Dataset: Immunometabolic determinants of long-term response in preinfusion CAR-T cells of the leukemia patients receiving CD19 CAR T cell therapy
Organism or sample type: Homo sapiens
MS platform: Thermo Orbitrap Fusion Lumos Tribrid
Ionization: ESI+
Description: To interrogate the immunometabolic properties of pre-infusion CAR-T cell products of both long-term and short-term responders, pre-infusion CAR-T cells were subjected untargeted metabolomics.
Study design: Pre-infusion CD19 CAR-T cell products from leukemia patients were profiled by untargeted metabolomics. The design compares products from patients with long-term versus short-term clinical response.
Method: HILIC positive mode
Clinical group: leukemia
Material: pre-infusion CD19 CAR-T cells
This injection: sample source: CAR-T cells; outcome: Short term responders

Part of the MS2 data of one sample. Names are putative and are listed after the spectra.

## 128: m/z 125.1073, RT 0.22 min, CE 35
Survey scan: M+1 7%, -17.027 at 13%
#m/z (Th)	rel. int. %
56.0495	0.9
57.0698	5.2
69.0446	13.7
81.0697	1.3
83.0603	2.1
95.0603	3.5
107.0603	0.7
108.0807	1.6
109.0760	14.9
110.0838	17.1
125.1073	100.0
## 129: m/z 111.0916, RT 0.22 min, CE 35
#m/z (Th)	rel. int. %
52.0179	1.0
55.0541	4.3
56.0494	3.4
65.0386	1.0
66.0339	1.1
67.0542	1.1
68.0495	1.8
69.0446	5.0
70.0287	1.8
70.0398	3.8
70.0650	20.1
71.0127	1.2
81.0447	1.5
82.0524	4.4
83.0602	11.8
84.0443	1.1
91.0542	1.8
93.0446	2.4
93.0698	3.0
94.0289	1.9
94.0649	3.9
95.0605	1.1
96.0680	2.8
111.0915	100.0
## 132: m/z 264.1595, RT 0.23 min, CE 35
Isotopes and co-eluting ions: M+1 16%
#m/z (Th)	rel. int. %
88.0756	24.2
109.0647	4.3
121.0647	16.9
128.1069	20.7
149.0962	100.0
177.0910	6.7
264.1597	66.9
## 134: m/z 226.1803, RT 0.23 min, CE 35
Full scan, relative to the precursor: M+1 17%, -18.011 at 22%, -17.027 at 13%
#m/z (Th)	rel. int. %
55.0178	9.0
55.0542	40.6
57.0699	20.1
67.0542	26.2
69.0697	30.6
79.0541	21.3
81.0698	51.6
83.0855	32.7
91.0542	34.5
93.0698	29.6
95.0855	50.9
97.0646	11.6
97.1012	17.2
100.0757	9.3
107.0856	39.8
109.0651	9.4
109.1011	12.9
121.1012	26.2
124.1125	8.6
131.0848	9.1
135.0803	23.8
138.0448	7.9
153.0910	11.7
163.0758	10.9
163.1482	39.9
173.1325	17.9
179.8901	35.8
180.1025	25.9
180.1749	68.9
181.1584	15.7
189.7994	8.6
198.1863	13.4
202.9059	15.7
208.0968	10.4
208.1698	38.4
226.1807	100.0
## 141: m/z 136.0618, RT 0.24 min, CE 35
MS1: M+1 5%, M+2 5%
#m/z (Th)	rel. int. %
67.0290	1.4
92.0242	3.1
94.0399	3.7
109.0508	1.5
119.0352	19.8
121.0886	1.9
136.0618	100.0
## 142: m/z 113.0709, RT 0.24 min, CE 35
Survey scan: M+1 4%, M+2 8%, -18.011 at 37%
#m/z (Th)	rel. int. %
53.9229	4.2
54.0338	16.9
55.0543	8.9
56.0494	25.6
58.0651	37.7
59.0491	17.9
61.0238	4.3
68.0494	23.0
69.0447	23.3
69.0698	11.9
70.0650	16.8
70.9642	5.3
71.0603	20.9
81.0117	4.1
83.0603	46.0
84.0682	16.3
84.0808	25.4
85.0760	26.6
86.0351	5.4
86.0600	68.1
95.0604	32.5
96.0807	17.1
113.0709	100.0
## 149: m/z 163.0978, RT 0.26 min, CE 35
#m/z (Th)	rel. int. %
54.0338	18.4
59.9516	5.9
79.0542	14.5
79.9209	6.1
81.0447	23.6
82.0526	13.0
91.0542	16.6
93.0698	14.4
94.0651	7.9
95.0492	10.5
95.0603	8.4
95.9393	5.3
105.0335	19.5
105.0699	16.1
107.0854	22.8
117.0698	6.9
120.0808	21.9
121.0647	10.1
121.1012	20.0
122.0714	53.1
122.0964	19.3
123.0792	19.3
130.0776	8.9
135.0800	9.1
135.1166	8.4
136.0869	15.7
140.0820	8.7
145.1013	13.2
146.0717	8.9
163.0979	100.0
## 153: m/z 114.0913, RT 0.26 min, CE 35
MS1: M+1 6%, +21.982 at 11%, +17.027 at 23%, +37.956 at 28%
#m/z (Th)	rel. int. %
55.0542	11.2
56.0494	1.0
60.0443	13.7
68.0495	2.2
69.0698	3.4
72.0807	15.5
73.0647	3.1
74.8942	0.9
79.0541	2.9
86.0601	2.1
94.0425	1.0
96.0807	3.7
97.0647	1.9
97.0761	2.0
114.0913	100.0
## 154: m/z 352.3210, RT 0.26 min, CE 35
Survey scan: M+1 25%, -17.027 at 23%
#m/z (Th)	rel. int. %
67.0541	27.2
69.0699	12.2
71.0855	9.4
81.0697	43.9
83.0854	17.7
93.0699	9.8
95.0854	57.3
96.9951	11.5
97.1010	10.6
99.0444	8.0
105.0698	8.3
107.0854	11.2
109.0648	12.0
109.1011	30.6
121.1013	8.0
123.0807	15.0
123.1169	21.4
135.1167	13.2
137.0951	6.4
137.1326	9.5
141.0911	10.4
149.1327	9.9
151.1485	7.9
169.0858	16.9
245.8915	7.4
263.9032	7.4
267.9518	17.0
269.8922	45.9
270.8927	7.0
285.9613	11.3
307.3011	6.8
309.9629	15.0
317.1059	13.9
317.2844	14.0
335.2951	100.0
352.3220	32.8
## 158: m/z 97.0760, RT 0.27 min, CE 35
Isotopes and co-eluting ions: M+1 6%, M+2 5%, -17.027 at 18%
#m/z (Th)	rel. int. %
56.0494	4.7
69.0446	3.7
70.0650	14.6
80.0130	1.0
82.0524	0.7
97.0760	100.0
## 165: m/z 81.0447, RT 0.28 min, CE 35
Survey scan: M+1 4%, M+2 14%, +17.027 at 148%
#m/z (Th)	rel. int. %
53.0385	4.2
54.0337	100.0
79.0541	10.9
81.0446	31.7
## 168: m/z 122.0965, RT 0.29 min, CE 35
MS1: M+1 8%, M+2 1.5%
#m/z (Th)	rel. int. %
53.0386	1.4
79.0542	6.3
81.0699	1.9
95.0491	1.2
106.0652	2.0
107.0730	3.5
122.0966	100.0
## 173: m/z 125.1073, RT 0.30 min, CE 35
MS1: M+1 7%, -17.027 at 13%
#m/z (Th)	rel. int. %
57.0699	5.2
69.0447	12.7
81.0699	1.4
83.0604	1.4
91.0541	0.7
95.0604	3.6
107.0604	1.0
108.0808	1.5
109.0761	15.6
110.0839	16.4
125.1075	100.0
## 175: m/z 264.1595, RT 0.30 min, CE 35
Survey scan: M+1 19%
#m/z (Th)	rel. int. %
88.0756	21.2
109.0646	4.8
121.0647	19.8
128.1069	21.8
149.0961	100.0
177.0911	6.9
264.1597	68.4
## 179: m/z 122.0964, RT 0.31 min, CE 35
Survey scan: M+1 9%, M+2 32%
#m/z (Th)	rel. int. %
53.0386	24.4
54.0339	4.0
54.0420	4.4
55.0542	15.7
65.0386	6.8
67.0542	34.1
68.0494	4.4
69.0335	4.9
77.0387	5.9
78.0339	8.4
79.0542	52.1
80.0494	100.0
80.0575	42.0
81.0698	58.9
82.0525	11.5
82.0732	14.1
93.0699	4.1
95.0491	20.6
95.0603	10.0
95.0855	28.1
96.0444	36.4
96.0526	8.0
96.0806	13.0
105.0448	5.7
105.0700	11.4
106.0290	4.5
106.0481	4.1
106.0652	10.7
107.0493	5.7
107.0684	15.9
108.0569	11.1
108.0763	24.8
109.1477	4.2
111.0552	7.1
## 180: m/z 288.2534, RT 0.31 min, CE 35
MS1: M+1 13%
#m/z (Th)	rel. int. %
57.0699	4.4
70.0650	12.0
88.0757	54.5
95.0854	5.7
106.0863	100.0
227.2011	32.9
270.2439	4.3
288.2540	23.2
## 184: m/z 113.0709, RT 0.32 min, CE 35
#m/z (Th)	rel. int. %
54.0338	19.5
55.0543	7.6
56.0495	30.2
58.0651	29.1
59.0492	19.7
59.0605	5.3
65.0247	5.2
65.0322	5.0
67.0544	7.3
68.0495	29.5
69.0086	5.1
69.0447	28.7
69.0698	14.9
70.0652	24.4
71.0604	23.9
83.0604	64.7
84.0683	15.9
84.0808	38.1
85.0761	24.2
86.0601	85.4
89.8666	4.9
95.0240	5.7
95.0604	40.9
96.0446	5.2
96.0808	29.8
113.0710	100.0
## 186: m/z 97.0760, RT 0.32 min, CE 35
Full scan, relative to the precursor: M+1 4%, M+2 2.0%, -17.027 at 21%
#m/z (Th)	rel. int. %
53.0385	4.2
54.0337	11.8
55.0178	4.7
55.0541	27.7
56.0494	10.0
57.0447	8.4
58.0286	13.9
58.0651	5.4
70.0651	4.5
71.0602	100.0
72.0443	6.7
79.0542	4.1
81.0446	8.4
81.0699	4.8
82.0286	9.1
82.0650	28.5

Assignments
128 (125.1073): The ion is C7H13N2+.
Annotated peaks: 56.0495 = C3H6N+ (C4H7N lost); 57.0698 = C4H9+ (C3H4N2 lost); 69.0446 = C3H5N2+ (C4H8 lost); 81.0697 = C6H9+ (CH4N2 lost); 83.0603 = C4H7N2+ (C3H6 lost); 95.0603 = C5H7N2+ (C2H6 lost); 108.0807 = C7H10N+ (NH3 lost); 109.0760 = C6H9N2+ (CH4 lost); 125.1073 = C7H13N2+ precursor
129 (111.0916): The ion is C6H11N2+.
Annotated peaks: 52.0179 = C3H2N+ (C3H9N lost); 55.0541 = C4H7+ (C2H4N2 lost); 56.0494 = C3H6N+ (C3H5N lost); 65.0386 = C5H5+ (CH6N2 lost); 66.0339 = C4H4N+ (C2H7N lost); 67.0542 = C5H7+ (CH4N2 lost); 68.0495 = C4H6N+ (C2H5N lost); 69.0446 = C3H5N2+ (C3H6 lost); 70.0650 = C4H8N+ (C2H3N lost); 81.0447 = C4H5N2+ (C2H6 lost); 83.0602 = C4H7N2+ (C2H4 lost); 94.0649 = C6H8N+ (NH3 lost); 95.0605 = C5H7N2+ (CH4 lost); 111.0915 = C6H11N2+ precursor
132 (264.1595): The ion is C15H22NO3+. Class: Organooxygen compounds.
Annotated peaks: 88.0756 = C4H10NO+ (C11H12O2 lost); 109.0647 = C7H9O+ (C8H13NO2 lost); 121.0647 = C8H9O+ (C7H13NO2 lost); 128.1069 = C7H14NO+ (C8H8O2 lost); 149.0962 = C10H13O+ (C5H9NO2 lost); 177.0910 = C11H13O2+ (C4H9NO lost); 264.1597 = C15H22NO3+ precursor
134 (226.1803): The ion is C13H24NO2+.
Annotated peaks: 55.0178 = C3H3O+ (C10H21NO lost); 55.0542 = C4H7+ (C9H17NO2 lost); 57.0699 = C4H9+ (C9H15NO2 lost); 67.0542 = C5H7+ (C8H17NO2 lost); 69.0697 = C5H9+ (C8H15NO2 lost); 79.0541 = C6H7+ (C7H17NO2 lost); 81.0698 = C6H9+ (C7H15NO2 lost); 83.0855 = C6H11+ (C7H13NO2 lost); 91.0542 = C7H7+ (C6H17NO2 lost); 93.0698 = C7H9+ (C6H15NO2 lost); 95.0855 = C7H11+ (C6H13NO2 lost); 97.0646 = C6H9O+ (C7H15NO lost); 97.1012 = C7H13+ (C6H11NO2 lost); 100.0757 = C5H10NO+ (C8H14O lost); 107.0856 = C8H11+ (C5H13NO2 lost); 109.0651 = C7H9O+ (C6H15NO lost); 109.1011 = C8H13+ (C5H11NO2 lost); 121.1012 = C9H13+ (C4H11NO2 lost); 124.1125 = C8H14N+ (C5H10O2 lost); 131.0848 = C10H11+ (C3H13NO2 lost); 153.0910 = C9H13O2+ (C4H11N lost); 163.1482 = C12H19+ (CH5NO2 lost); 173.1325 = C13H17+ (2 H2O + NH3 lost); 180.1749 = C12H22N+ (CH2O2 lost); 181.1584 = C12H21O+ (CH3NO lost); 208.1698 = C13H22NO+ (H2O lost); 226.1807 = C13H24NO2+ precursor
141 (136.0618): Level 2: Adenine | C5H5N5 | [M+H]+ | c12nc[nH]c1ncnc2N. Compound class: Organoheterocyclic compounds / Imidazopyrimidines.
Annotated peaks: 67.0290 = C3H3N2+ (C2H3N3 lost); 92.0242 = C4H2N3+ (CH4N2 lost); 94.0399 = C4H4N3+ (CH2N2 lost); 109.0508 = C4H5N4+ (HCN lost); 119.0352 = C5H3N4+ (NH3 lost); 136.0618 = C5H6N5+ precursor
142 (113.0709): Ion C5H9N2O+, likely [M+H]+ of C5H8N2O; structure open.
Annotated peaks: 54.0338 = C3H4N+ (C2H5NO lost); 55.0543 = C4H7+ (CH2N2O lost); 56.0494 = C3H6N+ (C2H3NO lost); 58.0651 = C3H8N+ (C2HNO lost); 59.0491 = C3H7O+ (C2H2N2 lost); 68.0494 = C4H6N+ (CH3NO lost); 69.0447 = C3H5N2+ (C2H4O lost); 70.0650 = C4H8N+ (HNCO lost); 71.0603 = C3H7N2+ (C2H2O lost); 83.0603 = C4H7N2+ (CH2O lost); 85.0760 = C4H9N2+ (CO lost); 86.0600 = C4H8NO+ (HCN lost); 95.0604 = C5H7N2+ (H2O lost); 113.0709 = C5H9N2O+ precursor
149 (163.0978): The ion is C8H11N4+.
Annotated peaks: 54.0338 = C3H4N+ (C5H7N3 lost); 79.0542 = C6H7+ (C2H4N4 lost); 81.0447 = C4H5N2+ (C4H6N2 lost); 94.0651 = C6H8N+ (C2H3N3 lost); 95.0603 = C5H7N2+ (C3H4N2 lost); 122.0714 = C6H8N3+ (C2H3N lost); 123.0792 = C6H9N3+•; 135.0800 = C7H9N3+•; 136.0869 = C7H10N3+ (HCN lost); 146.0717 = C8H8N3+ (NH3 lost); 163.0979 = C8H11N4+ precursor
153 (114.0913): The ion is C6H12NO+.
Annotated peaks: 55.0542 = C4H7+ (C2H5NO lost); 56.0494 = C3H6N+ (C3H6O lost); 60.0443 = C2H6NO+ (C4H6 lost); 68.0495 = C4H6N+ (C2H6O lost); 69.0698 = C5H9+ (CH3NO lost); 72.0807 = C4H10N+ (C2H2O lost); 73.0647 = C4H9O+ (C2H3N lost); 79.0541 = C6H7+ (H2O + NH3 lost); 86.0601 = C4H8NO+ (C2H4 lost); 96.0807 = C6H10N+ (H2O lost); 97.0647 = C6H9O+ (NH3 lost); 114.0913 = C6H12NO+ precursor
154 (352.3210): The ion is C22H42NO2+.
Annotated peaks: 67.0541 = C5H7+; 69.0699 = C5H9+; 71.0855 = C5H11+; 81.0697 = C6H9+; 83.0854 = C6H11+; 93.0699 = C7H9+; 95.0854 = C7H11+; 97.1010 = C7H13+; 99.0444 = C5H7O2+; 105.0698 = C8H9+; 107.0854 = C8H11+; 109.0648 = C7H9O+; 109.1011 = C8H13+; 121.1013 = C9H13+; 123.0807 = C8H11O+; 123.1169 = C9H15+; 135.1167 = C10H15+; 137.0951 = C9H13O+; 137.1326 = C10H17+; 141.0911 = C8H13O2+; 149.1327 = C11H17+; 151.1485 = C11H19+; 317.2844 = C22H37O+ (H2O + NH3 lost); 335.2951 = C22H39O2+ (NH3 lost); 352.3220 = C22H42NO2+ precursor
158 (97.0760): The ion is C5H9N2+.
Annotated peaks: 56.0494 = C3H6N+ (C2H3N lost); 69.0446 = C3H5N2+ (C2H4 lost); 70.0650 = C4H8N+ (HCN lost); 97.0760 = C5H9N2+ precursor
165 (81.0447): Ion C4H5N2+, likely [M+H]+ of C4H4N2; structure open.
Annotated peaks: 54.0337 = C3H4N+ (HCN lost); 81.0446 = C4H5N2+ precursor
Candidates, with the chance of each: Pyrimidine, c1cncnc1 as [M+H]+ 15%; 1H-imidazol-5-ylmethanol, OCc1cnc[nH]1 as [M+H-H2O]+ 7%; Pyrazine, c1cnccn1 as [M+H]+ 3%; other 75%
168 (122.0965): The ion is C8H12N+. Class: Pyridines and derivatives.
Annotated peaks: 53.0386 = C4H5+ (C4H7N lost); 79.0542 = C6H7+ (C2H5N lost); 81.0699 = C6H9+ (C2H3N lost); 106.0652 = C7H8N+ (CH4 lost); 107.0730 = C7H9N+•; 122.0966 = C8H12N+ precursor
173 (125.1073): The ion is C7H13N2+.
Annotated peaks: 57.0699 = C4H9+ (C3H4N2 lost); 69.0447 = C3H5N2+ (C4H8 lost); 81.0699 = C6H9+ (CH4N2 lost); 83.0604 = C4H7N2+ (C3H6 lost); 95.0604 = C5H7N2+ (C2H6 lost); 108.0808 = C7H10N+ (NH3 lost); 109.0761 = C6H9N2+ (CH4 lost); 125.1075 = C7H13N2+ precursor
175 (264.1595): The ion is C15H22NO3+. Class: Organooxygen compounds.
Annotated peaks: 88.0756 = C4H10NO+ (C11H12O2 lost); 109.0646 = C7H9O+ (C8H13NO2 lost); 121.0647 = C8H9O+ (C7H13NO2 lost); 128.1069 = C7H14NO+ (C8H8O2 lost); 149.0961 = C10H13O+ (C5H9NO2 lost); 177.0911 = C11H13O2+ (C4H9NO lost); 264.1597 = C15H22NO3+ precursor
179 (122.0964): The ion is C8H12N+.
Annotated peaks: 53.0386 = C4H5+ (C4H7N lost); 54.0339 = C3H4N+ (C5H8 lost); 55.0542 = C4H7+ (C4H5N lost); 65.0386 = C5H5+ (C3H7N lost); 67.0542 = C5H7+ (C3H5N lost); 68.0494 = C4H6N+ (C4H6 lost); 77.0387 = C6H5+ (C2H7N lost); 78.0339 = C5H4N+ (C3H8 lost); 79.0542 = C6H7+ (C2H5N lost); 80.0494 = C5H6N+ (C3H6 lost); 81.0698 = C6H9+ (C2H3N lost); 93.0699 = C7H9+ (CH3N lost); 95.0855 = C7H11+ (HCN lost); 96.0806 = C6H10N+ (C2H2 lost); 105.0700 = C8H9+ (NH3 lost); 106.0652 = C7H8N+ (CH4 lost)
180 (288.2534): [M+H]+, C16H33NO3, C(CC)CCCCCCCCC(=O)N(CCO)CCO, Lauryl diethanolamide [level 2] Chain isomers are possible. Belongs to Lipids and lipid-like molecules / Fatty Acyls.
Annotated peaks: 57.0699 = C4H9+; 70.0650 = C4H8N+; 88.0757 = C4H10NO+; 95.0854 = C7H11+ (C9H23NO3 lost); 106.0863 = C4H12NO2+ (C12H22O lost); 227.2011 = C14H27O2+ (C2H7NO lost); 288.2540 = C16H34NO3+ precursor
184 (113.0709): The ion is C5H9N2O+.
Annotated peaks: 54.0338 = C3H4N+ (C2H5NO lost); 55.0543 = C4H7+ (CH2N2O lost); 56.0495 = C3H6N+ (C2H3NO lost); 58.0651 = C3H8N+ (C2HNO lost); 59.0492 = C3H7O+ (C2H2N2 lost); 59.0605 = C2H7N2+ (C3H2O lost); 68.0495 = C4H6N+ (CH3NO lost); 69.0086 = C2HN2O+ (C3H8 lost); 69.0447 = C3H5N2+ (C2H4O lost); 70.0652 = C4H8N+ (HNCO lost); 71.0604 = C3H7N2+ (C2H2O lost); 83.0604 = C4H7N2+ (CH2O lost); 85.0761 = C4H9N2+ (CO lost); 86.0601 = C4H8NO+ (HCN lost); 95.0604 = C5H7N2+ (H2O lost); 96.0446 = C5H6NO+ (NH3 lost); 113.0710 = C5H9N2O+ precursor
Candidates for C5H8N2O [M+H]+, with the chance of each: morpholine-4-carbonitrile, N#CN1CCOCC1 5%; OCCn1ccnc1 5%; other 90%
186 (97.0760): The ion is C5H9N2+.
Annotated peaks: 53.0385 = C4H5+ (CH4N2 lost); 54.0337 = C3H4N+ (C2H5N lost); 55.0541 = C4H7+ (CH2N2 lost); 56.0494 = C3H6N+ (C2H3N lost); 57.0447 = C2H5N2+ (C3H4 lost); 58.0651 = C3H8N+ (C2HN lost); 70.0651 = C4H8N+ (HCN lost); 71.0602 = C3H7N2+ (C2H2 lost); 81.0446 = C4H5N2+ (CH4 lost)
